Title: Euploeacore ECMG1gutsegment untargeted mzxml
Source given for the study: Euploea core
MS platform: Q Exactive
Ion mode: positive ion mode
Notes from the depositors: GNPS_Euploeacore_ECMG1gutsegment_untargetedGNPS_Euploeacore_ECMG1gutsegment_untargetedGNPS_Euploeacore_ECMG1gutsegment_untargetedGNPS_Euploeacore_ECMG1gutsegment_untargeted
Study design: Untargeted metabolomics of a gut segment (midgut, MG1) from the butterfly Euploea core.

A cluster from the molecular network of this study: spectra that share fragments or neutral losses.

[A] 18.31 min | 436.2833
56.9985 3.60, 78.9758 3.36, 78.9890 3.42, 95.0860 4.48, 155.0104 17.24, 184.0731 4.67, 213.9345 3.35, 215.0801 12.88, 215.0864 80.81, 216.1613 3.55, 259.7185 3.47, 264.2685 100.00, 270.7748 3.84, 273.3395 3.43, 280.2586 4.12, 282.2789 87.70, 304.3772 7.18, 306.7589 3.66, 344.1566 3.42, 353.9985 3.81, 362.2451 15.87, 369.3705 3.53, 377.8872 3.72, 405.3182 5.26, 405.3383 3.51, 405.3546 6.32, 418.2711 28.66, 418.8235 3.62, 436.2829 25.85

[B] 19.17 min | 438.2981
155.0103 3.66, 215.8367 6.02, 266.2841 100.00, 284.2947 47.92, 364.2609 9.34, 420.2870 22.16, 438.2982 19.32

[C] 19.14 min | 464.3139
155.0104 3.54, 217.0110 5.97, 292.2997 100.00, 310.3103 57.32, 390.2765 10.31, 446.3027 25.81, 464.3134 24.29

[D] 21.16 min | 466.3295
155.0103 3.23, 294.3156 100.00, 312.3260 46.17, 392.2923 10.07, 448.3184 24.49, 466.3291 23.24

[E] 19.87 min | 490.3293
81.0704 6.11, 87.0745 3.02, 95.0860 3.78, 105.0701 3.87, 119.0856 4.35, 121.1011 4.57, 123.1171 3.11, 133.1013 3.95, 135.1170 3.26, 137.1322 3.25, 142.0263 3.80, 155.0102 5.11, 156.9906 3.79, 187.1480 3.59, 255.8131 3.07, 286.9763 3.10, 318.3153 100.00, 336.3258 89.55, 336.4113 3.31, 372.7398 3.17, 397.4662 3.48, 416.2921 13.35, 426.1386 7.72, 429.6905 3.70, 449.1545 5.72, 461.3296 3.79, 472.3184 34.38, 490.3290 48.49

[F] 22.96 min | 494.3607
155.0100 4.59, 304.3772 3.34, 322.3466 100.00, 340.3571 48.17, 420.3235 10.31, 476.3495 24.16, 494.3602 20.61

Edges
D vs B: delta m/z 28.0314, +C2H4
F vs B: delta m/z 56.0626, +C4H8
E vs B: delta m/z 52.0312, +C4H4
D vs C: delta m/z 2.0156, +H2
F vs A: delta m/z 58.0774, +C4H10

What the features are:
B: LPE O-16:1, C21H44NO6P, [M+H]+ (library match). Double-bond position and branching are not determined.
D: Assigned ions: 448.3184 C23H47NO5P+, 392.2923 C20H43NO4P+, 312.3260 C20H42NO+, 294.3156 C20H40N+. Likely formula C23H48NO6P ([M+H]+, ion C23H49NO6P+). Likely class: Glycerophospholipids. (p = 0.98)
F: Lipid LPE O-20:1 (C25H52NO6P, [M+H]+); chains and positions are not fixed.
E: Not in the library, but it fragments like LPE O-18:2 offset by +26.0157 = +C2H2. Likely C25H48NO6P, observed as [M+H]+. The formula is firmer than the structure.
C: Lipid LPE O-18:2 (C23H46NO6P, [M+H]+); chains and positions are not fixed.
A: The ion is C21H43NO6P+.
